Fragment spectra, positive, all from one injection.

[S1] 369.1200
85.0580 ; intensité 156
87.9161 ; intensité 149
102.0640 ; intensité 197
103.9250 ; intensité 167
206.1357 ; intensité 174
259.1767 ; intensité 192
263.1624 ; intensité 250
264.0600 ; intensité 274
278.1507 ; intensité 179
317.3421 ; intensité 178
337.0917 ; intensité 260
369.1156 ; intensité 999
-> Unknown. Eluted at 1.4 min.

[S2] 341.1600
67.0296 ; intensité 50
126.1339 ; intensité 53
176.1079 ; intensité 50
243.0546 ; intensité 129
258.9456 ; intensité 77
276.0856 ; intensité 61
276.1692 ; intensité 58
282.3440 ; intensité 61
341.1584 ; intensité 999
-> Unassigned. Eluted at 1.4 min.

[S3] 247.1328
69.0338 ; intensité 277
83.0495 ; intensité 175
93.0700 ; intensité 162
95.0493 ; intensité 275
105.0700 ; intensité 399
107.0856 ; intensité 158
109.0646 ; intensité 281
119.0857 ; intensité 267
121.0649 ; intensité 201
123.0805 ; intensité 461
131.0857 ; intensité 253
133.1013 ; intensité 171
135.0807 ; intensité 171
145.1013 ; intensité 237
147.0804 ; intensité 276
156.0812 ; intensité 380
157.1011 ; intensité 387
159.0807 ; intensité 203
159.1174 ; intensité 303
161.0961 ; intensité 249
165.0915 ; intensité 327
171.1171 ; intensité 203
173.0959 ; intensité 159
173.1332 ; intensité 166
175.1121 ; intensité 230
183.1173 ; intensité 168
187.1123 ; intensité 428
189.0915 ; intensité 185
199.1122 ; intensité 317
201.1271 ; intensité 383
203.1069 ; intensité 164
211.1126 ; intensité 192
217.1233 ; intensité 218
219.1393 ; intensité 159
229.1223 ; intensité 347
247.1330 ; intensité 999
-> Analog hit: Dihydroartemisinin | CC1CCC2C(C)C(O)OC3OC4(C)CCC1C32OO4 | [M+H-2H2O]+ | delta -2.0157 | -H2. Ion formula C15H19O3+. The formula is firmer than the structure. Eluted at 1.5 min.
Assigned peaks: 69.0338: C4H5O+ (loss of C11H14O2); 83.0495: C5H7O+ (loss of C10H12O2); 93.0700: C7H9+ (loss of C8H10O3); 95.0493: C6H7O+ (loss of C9H12O2); 105.0700: C8H9+ (loss of C7H10O3); 107.0856: C8H11+ (loss of C7H8O3); 109.0646: C7H9O+ (loss of C8H10O2); 119.0857: C9H11+ (loss of C6H8O3); 121.0649: C8H9O+ (loss of C7H10O2); 123.0805: C8H11O+ (loss of C7H8O2); 131.0857: C10H11+ (loss of C5H8O3); 133.1013: C10H13+ (loss of C5H6O3); 135.0807: C9H11O+ (loss of C6H8O2); 145.1013: C11H13+ (loss of C4H6O3); 147.0804: C10H11O+ (loss of C5H8O2); 157.1011: C12H13+ (loss of C3H6O3); 159.0807: C11H11O+ (loss of C4H8O2); 159.1174: C12H15+ (loss of C3H4O3); 161.0961: C11H13O+ (loss of C4H6O2); 171.1171: C13H15+ (loss of C2H4O3); 173.0959: C12H13O+ (loss of C3H6O2); 173.1332: C13H17+ (loss of C2H2O3); 175.1121: C12H15O+ (loss of C3H4O2); 183.1173: C14H15+ (loss of CH2O2 + H2O); 187.1123: C13H15O+ (loss of C2H4O2); 189.0915: C12H13O2+ (loss of C3H6O); 201.1271: C14H17O+ (loss of CH2O2); 211.1126: C15H15O+ (loss of 2 H2O); 229.1223: C15H17O2+ (loss of H2O); 247.1330: C15H19O3+ precursor

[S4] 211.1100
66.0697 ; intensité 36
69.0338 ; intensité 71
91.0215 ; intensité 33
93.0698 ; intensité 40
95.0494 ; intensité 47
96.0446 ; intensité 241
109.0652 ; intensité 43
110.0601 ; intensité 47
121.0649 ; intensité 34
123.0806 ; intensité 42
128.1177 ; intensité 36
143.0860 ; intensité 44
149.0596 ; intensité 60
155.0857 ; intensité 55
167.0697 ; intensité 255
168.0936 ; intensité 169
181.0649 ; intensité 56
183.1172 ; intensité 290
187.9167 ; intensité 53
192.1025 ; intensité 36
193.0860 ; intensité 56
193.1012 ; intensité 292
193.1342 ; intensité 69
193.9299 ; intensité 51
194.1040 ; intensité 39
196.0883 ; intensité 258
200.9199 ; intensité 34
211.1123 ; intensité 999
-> Composition C15H15O+; not identified further. Eluted at 1.5 min.
Assigned peaks: 69.0338: C4H5O+ (loss of C11H10); 93.0698: C7H9+ (loss of C8H6O); 95.0494: C6H7O+ (loss of C9H8); 109.0652: C7H9O+ (loss of C8H6); 121.0649: C8H9O+ (loss of C7H6); 123.0806: C8H11O+ (loss of C7H4); 143.0860: C11H11+ (loss of C4H4O); 155.0857: C12H11+ (loss of C3H4O); 168.0936: C13H12+•; 181.0649: C13H9O+ (loss of C2H6); 183.1172: C14H15+ (loss of CO); 193.1012: C15H13+ (loss of H2O); 196.0883: C14H12O+•; 211.1123: C15H15O+ precursor

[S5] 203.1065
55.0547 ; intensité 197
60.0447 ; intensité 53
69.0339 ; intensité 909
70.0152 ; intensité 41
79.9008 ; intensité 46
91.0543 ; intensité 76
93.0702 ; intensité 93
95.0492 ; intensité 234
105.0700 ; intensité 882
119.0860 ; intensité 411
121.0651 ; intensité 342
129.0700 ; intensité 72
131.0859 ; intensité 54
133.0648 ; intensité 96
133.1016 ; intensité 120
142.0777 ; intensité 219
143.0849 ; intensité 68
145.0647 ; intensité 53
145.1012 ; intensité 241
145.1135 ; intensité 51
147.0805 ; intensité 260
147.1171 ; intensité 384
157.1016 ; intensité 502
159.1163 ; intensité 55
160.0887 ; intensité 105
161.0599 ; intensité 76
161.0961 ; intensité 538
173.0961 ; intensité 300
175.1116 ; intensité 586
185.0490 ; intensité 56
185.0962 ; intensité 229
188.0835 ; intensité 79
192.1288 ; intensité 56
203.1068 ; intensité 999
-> Composition C13H15O2+; not identified further. Eluted at 1.6 min.
Assigned peaks: 55.0547: C4H7+ (loss of C9H8O2); 69.0339: C4H5O+ (loss of C9H10O); 91.0543: C7H7+ (loss of C6H8O2); 93.0702: C7H9+ (loss of C6H6O2); 95.0492: C6H7O+ (loss of C7H8O); 105.0700: C8H9+ (loss of C5H6O2); 119.0860: C9H11+ (loss of C4H4O2); 121.0651: C8H9O+ (loss of C5H6O); 129.0700: C10H9+ (loss of C3H6O2); 131.0859: C10H11+ (loss of C3H4O2); 133.0648: C9H9O+ (loss of C4H6O); 133.1016: C10H13+ (loss of C3H2O2); 142.0777: C11H10+•; 143.0849: C11H11+ (loss of C2H4O2); 145.0647: C10H9O+ (loss of C3H6O); 145.1012: C11H13+ (loss of C2H2O2); 147.0805: C10H11O+ (loss of C3H4O); 147.1171: C11H15+ (loss of C2O2); 157.1016: C12H13+ (loss of CH2O2); 159.1163: C12H15+ (loss of CO2); 160.0887: C11H12O+•; 161.0599: C10H9O2+ (loss of C3H6); 161.0961: C11H13O+ (loss of C2H2O); 173.0961: C12H13O+ (loss of CH2O); 175.1116: C12H15O+ (loss of CO); 185.0962: C13H13O+ (loss of H2O); 203.1068: C13H15O2+ precursor

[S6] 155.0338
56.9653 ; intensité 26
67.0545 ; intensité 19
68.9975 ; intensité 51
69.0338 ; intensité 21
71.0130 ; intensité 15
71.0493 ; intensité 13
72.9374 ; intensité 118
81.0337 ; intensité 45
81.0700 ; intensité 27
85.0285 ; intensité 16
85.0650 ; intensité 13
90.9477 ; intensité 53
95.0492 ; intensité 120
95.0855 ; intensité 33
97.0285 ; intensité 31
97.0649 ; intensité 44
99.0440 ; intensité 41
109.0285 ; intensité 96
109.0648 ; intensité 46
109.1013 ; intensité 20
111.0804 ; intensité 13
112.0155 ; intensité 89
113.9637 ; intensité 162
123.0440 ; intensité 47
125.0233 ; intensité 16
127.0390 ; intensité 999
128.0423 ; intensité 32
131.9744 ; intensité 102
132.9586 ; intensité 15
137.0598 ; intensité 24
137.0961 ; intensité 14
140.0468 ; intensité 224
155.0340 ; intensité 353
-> Ion C7H7O4+, likely [M+H]+ of C7H6O4; structure open. Eluted at 1.7 min.
Assigned peaks: 68.9975: C3HO2+ (loss of C4H6O2); 81.0337: C5H5O+ (loss of C2H2O3); 99.0440: C5H7O2+ (loss of C2O2); 109.0285: C6H5O2+ (loss of CH2O2); 127.0390: C6H7O3+ (loss of CO); 155.0340: C7H7O4+ precursor

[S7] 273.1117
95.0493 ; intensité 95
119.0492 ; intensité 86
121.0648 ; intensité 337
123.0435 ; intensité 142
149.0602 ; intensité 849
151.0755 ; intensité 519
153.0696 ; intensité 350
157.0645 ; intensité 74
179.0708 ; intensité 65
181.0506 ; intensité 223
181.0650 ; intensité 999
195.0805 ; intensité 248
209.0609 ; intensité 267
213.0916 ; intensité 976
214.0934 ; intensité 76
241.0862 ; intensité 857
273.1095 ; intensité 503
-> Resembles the [M+H]+ spectrum of Rhapontigenin (COc1ccc(C=Cc2cc(O)cc(O)c2)cc1O, m/z 259.0965); the precursor differs by +CH2. Ion C16H17O4+, neutral C16H16O4. The scaffold is a hypothesis. Eluted at 1.8 min.
Assigned peaks: 95.0493: C6H7O+ (loss of C10H10O3); 121.0648: C8H9O+ (loss of C8H8O3); 123.0435: C7H7O2+ (loss of C9H10O2); 149.0602: C9H9O2+ (loss of C7H8O2); 151.0755: C9H11O2+ (loss of C7H6O2); 153.0696: C12H9+ (loss of C4H8O4); 157.0645: C11H9O+ (loss of C5H8O3); 181.0650: C13H9O+ (loss of C3H8O3); 195.0805: C14H11O+ (loss of C2H6O3); 209.0609: C14H9O2+ (loss of C2H8O2); 213.0916: C14H13O2+ (loss of C2H4O2); 241.0862: C15H13O3+ (loss of CH4O); 273.1095: C16H17O4+ precursor

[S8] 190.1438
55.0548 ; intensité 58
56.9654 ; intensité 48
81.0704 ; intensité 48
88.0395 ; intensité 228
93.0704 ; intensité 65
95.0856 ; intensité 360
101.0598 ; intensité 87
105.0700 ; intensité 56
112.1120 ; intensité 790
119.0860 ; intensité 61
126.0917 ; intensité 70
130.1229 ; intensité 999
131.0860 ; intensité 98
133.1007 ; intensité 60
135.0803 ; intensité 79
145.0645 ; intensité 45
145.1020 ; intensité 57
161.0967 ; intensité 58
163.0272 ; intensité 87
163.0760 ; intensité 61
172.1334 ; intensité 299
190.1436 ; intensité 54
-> Ion C9H20NO3+, likely [M+H]+ of C9H19NO3; structure open. Likely class: Carboxylic acids and derivatives. Eluted at 1.8 min.
Possible structures for C9H19NO3 [M+H]+ (probability): CCCCCC(O)C(N)CC(=O)O (in silico), p=0.19; CCCCC(O)CC(N)CC(=O)O (in silico), p=0.03; something else, p=0.78
Assigned peaks: 55.0548: C4H7+ (loss of C5H13NO3); 81.0704: C6H9+ (loss of C3H11NO3); 88.0395: C3H6NO2+ (loss of C6H14O); 93.0704: C7H9+ (loss of C2H11NO3); 95.0856: C7H11+ (loss of C2H9NO3); 101.0598: C5H9O2+ (loss of C4H11NO); 105.0700: C8H9+ (loss of CH11NO3); 112.1120: C7H14N+ (loss of C2H6O3); 119.0860: C9H11+ (loss of H9NO3); 126.0917: C7H12NO+ (loss of C2H8O2); 130.1229: C7H16NO+ (loss of C2H4O2); 172.1334: C9H18NO2+ (loss of H2O); 190.1436: C9H20NO3+ precursor

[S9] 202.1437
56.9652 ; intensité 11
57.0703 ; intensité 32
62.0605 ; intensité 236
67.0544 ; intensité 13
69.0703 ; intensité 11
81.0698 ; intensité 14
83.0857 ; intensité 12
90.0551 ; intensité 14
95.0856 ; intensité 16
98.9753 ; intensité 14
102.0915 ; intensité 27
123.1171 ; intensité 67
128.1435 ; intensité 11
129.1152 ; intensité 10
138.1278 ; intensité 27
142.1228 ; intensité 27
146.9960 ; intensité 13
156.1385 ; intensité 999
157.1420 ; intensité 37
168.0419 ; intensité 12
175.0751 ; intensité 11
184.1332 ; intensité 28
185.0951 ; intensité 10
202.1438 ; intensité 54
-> Ion C10H20NO3+, likely [M+H]+ of C10H19NO3; structure open. Eluted at 1.9 min.
Assigned peaks: 62.0605: C2H8NO+ (loss of C8H12O2); 123.1171: C9H15+ (loss of CH5NO3); 156.1385: C9H18NO+ (loss of CH2O2); 202.1438: C10H20NO3+ precursor

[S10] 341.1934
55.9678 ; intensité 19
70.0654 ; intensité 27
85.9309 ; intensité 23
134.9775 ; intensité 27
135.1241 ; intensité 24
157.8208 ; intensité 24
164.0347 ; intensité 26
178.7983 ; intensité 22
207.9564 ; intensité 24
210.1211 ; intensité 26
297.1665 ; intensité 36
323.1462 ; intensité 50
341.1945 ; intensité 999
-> No annotation. Eluted at 1.9 min.

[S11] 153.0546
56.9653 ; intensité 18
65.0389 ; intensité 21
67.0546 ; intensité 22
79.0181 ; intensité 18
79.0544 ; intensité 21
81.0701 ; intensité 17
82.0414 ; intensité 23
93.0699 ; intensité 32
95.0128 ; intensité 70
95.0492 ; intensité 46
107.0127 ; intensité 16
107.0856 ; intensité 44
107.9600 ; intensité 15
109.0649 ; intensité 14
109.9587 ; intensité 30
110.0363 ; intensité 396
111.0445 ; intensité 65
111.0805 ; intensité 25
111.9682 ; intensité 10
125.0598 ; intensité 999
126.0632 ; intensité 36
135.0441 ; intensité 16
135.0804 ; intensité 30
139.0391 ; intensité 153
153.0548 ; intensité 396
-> Composition C8H9O3+; not identified further. Possibly formed in the source. Eluted at 1.9 min.
Assigned peaks: 95.0128: C5H3O2+ (loss of C3H6O); 95.0492: C6H7O+ (loss of C2H2O2); 110.0363: C6H6O2+•; 111.0445: C6H7O2+ (loss of C2H2O); 125.0598: C7H9O2+ (loss of CO); 139.0391: C7H7O3+ (loss of CH2); 153.0548: C8H9O3+ precursor

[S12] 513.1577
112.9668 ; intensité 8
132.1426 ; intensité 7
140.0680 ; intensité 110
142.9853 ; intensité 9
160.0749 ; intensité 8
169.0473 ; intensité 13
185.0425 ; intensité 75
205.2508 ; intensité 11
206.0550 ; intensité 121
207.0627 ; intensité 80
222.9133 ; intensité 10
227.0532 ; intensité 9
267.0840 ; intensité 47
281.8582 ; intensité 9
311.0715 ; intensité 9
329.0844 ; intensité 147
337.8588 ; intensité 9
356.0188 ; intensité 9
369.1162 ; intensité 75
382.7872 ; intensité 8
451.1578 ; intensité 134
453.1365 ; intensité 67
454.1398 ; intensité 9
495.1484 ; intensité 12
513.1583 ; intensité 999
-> Ion C21H30NaO13+, likely [M+Na]+ of C21H30O13; structure open. Likely class: Saccharolipids. Eluted at 2.1 min.
Possible structures for C21H30O13 [M+Na]+ (probability): COc1cc(CO)cc(OC)c1OC1OC(COC(=O)CC(C)(O)CC(=O)O)C(O)C(O)C1O (in silico), p=0.15; COc1cc(OC2OC(COC(=O)CC(C)(O)CC(=O)O)C(O)C(O)C2O)cc(OC)c1OC (in silico), p=0.06; something else, p=0.79
Assigned peaks: 169.0473: C6H10NaO4+; 185.0425: C6H10NaO5+; 206.0550: C9H11NaO4+•; 207.0627: C9H12NaO4+; 227.0532: C8H12NaO6+; 267.0840: C11H16NaO6+; 329.0844: C12H18NaO9+ (loss of C9H12O4); 369.1162: C15H22NaO9+ (loss of C6H8O4); 451.1578: C20H28NaO10+ (loss of CH2O3); 453.1365: C19H26NaO11+ (loss of C2H4O2); 495.1484: C21H28NaO12+ (loss of H2O); 513.1583: C21H30NaO13+ precursor

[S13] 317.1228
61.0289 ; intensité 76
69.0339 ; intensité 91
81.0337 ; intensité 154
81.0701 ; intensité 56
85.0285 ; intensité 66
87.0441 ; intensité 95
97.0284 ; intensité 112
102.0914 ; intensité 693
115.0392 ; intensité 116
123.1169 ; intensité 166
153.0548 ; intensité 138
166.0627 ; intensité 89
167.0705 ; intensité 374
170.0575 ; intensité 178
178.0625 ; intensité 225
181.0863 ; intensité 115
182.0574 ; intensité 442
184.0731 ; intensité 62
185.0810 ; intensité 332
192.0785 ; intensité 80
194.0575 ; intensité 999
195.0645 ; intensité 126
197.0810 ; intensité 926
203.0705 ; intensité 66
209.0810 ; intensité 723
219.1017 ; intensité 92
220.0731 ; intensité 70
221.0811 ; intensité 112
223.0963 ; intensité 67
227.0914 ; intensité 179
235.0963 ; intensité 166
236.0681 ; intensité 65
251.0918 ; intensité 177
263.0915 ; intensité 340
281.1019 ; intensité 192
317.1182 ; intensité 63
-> Ion C14H21O8+, likely [M+H]+ of C14H20O8; structure open. Eluted at 2.1 min.
Assigned peaks: 61.0289: C2H5O2+; 69.0339: C4H5O+; 81.0337: C5H5O+; 81.0701: C6H9+; 85.0285: C4H5O2+; 87.0441: C4H7O2+; 97.0284: C5H5O2+; 115.0392: C5H7O3+; 123.1169: C9H15+ (loss of C5H6O8); 153.0548: C8H9O3+ (loss of C6H12O5); 167.0705: C9H11O3+ (loss of C5H10O5); 170.0575: C8H10O4+•; 178.0625: C10H10O3+•; 181.0863: C10H13O3+ (loss of C4H8O5); 182.0574: C9H10O4+•; 185.0810: C9H13O4+ (loss of C5H8O4); 194.0575: C10H10O4+•; 195.0645: C10H11O4+ (loss of C4H10O4); 197.0810: C10H13O4+ (loss of C4H8O4); 203.0705: C12H11O3+ (loss of C2H10O5); 209.0810: C11H13O4+ (loss of C3H8O4); 219.1017: C13H15O3+ (loss of CH6O5); 221.0811: C12H13O4+ (loss of C2H8O4); 223.0963: C12H15O4+ (loss of C2H6O4); 227.0914: C11H15O5+ (loss of C3H6O3); 235.0963: C13H15O4+ (loss of CH6O4); 251.0918: C13H15O5+ (loss of CH6O3); 263.0915: C14H15O5+ (loss of 3 H2O); 281.1019: C14H17O6+ (loss of 2 H2O)

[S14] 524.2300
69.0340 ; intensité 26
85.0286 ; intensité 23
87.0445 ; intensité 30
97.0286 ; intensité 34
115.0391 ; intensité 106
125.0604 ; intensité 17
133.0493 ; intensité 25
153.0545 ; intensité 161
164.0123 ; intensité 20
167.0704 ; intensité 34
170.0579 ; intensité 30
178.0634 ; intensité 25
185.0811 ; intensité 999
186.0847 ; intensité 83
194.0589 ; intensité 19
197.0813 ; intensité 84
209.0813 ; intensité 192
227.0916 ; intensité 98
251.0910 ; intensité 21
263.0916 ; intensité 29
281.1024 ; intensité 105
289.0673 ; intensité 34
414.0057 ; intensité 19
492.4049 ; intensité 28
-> Ion C22H38NO13+, likely [M+NH4]+ of C22H34O13; structure open. Eluted at 2.1 min.
Assigned peaks: 115.0391: C5H7O3+; 153.0545: C8H9O3+; 185.0811: C9H13O4+; 197.0813: C10H13O4+; 209.0813: C11H13O4+; 227.0916: C11H15O5+; 281.1024: C14H17O6+

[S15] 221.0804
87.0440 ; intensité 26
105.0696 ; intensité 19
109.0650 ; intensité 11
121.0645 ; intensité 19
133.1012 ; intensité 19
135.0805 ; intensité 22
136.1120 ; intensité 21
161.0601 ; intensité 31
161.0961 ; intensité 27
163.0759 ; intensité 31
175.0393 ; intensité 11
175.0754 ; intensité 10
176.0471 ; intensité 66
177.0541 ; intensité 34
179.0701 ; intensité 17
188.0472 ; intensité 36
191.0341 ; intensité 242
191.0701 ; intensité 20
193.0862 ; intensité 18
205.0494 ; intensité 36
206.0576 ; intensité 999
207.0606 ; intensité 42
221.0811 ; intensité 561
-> Composition C12H13O4+; not identified further. Eluted at 2.1 min.
Assigned peaks: 191.0341: C10H7O4+ (loss of C2H6); 206.0576: C11H10O4+•; 221.0811: C12H13O4+ precursor

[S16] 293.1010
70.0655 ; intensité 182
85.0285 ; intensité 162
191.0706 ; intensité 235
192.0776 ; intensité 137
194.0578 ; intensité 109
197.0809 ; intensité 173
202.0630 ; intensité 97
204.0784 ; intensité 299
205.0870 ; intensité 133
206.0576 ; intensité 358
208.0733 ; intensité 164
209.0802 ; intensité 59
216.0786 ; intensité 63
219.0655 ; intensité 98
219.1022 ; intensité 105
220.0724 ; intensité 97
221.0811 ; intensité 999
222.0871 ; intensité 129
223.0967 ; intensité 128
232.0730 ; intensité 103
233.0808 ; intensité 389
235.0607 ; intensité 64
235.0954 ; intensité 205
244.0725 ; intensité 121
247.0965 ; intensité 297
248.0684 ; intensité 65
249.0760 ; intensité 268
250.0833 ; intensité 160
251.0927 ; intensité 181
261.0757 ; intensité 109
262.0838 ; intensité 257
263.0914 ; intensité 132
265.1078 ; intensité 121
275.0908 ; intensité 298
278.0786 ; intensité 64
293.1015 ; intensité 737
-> Level 4: C15H16O6 | [M+H]+. Eluted at 2.2 min.
Assigned peaks: 85.0285: C4H5O2+; 191.0706: C11H11O3+ (loss of C4H6O3); 192.0776: C11H12O3+•; 194.0578: C10H10O4+•; 197.0809: C10H13O4+ (loss of C5H4O2); 204.0784: C12H12O3+•; 205.0870: C12H13O3+ (loss of C3H4O3); 206.0576: C11H10O4+•; 208.0733: C11H12O4+•; 209.0802: C11H13O4+ (loss of C4H4O2); 219.0655: C12H11O4+ (loss of C3H6O2); 219.1022: C13H15O3+ (loss of C2H2O3); 221.0811: C12H13O4+ (loss of C3H4O2); 223.0967: C12H15O4+ (loss of C3H2O2); 232.0730: C13H12O4+•; 233.0808: C13H13O4+ (loss of C2H4O2); 235.0607: C12H11O5+ (loss of C3H6O); 244.0725: C14H12O4+•; 247.0965: C14H15O4+ (loss of CH2O2); 249.0760: C13H13O5+ (loss of C2H4O); 250.0833: C13H14O5+•; 251.0927: C13H15O5+ (loss of C2H2O); 261.0757: C14H13O5+ (loss of CH4O); 262.0838: C14H14O5+•; 263.0914: C14H15O5+ (loss of CH2O); 265.1078: C14H17O5+ (loss of CO); 275.0908: C15H15O5+ (loss of H2O); 293.1015: C15H17O6+ precursor

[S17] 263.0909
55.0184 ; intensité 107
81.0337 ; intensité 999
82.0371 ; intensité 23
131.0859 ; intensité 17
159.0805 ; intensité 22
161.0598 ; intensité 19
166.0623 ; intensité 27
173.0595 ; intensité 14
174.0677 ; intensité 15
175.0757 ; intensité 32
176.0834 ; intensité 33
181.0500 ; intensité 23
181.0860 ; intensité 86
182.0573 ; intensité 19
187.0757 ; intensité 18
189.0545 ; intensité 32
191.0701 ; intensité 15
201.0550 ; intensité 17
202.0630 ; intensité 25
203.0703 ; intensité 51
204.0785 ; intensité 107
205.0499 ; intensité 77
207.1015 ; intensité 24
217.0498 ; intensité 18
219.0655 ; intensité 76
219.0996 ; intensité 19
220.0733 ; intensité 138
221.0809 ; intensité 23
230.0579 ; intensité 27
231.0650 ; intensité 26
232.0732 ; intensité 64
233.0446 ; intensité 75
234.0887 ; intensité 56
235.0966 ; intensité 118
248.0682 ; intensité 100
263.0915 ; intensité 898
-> Composition C14H15O5+; not identified further. Eluted at 2.2 min.
Assigned peaks: 55.0184: C3H3O+; 81.0337: C5H5O+ (loss of C9H10O4); 181.0860: C10H13O3+ (loss of C4H2O2); 203.0703: C12H11O3+ (loss of C2H4O2); 204.0785: C12H12O3+•; 205.0499: C11H9O4+ (loss of C3H6O); 219.0655: C12H11O4+ (loss of C2H4O); 220.0733: C12H12O4+•; 233.0446: C12H9O5+ (loss of C2H6); 235.0966: C13H15O4+ (loss of CO); 263.0915: C14H15O5+ precursor

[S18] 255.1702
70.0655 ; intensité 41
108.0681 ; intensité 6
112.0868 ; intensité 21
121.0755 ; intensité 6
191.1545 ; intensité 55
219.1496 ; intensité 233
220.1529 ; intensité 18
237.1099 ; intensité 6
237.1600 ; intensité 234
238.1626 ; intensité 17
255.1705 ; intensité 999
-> Ion C13H23N2O3+, likely [M+H]+ of C13H22N2O3; structure open. Eluted at 2.2 min.
Possible structures for C13H22N2O3 [M+H]+ (probability): O=C(O)CCCCCCCCC(O)c1cnc[nH]1 (in silico), p=0.11; something else, p=0.89
Assigned peaks: 70.0655: C4H8N+ (loss of C9H15NO3); 191.1545: C12H19N2+ (loss of CH2O2 + H2O); 219.1496: C13H19N2O+ (loss of 2 H2O); 237.1600: C13H21N2O2+ (loss of H2O); 255.1705: C13H23N2O3+ precursor

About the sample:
Organism or sample type: Homo sapiens
Instrument: Q Exactive
Study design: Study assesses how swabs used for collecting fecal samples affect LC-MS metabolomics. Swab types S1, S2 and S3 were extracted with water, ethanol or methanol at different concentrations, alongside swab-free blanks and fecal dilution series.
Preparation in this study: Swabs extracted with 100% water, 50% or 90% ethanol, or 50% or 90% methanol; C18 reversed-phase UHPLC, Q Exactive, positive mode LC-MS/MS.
Sample: material: feces; swab type: S2; extract: 100% water; method: C18 RP-UHPLC Q Exactive positive
Study: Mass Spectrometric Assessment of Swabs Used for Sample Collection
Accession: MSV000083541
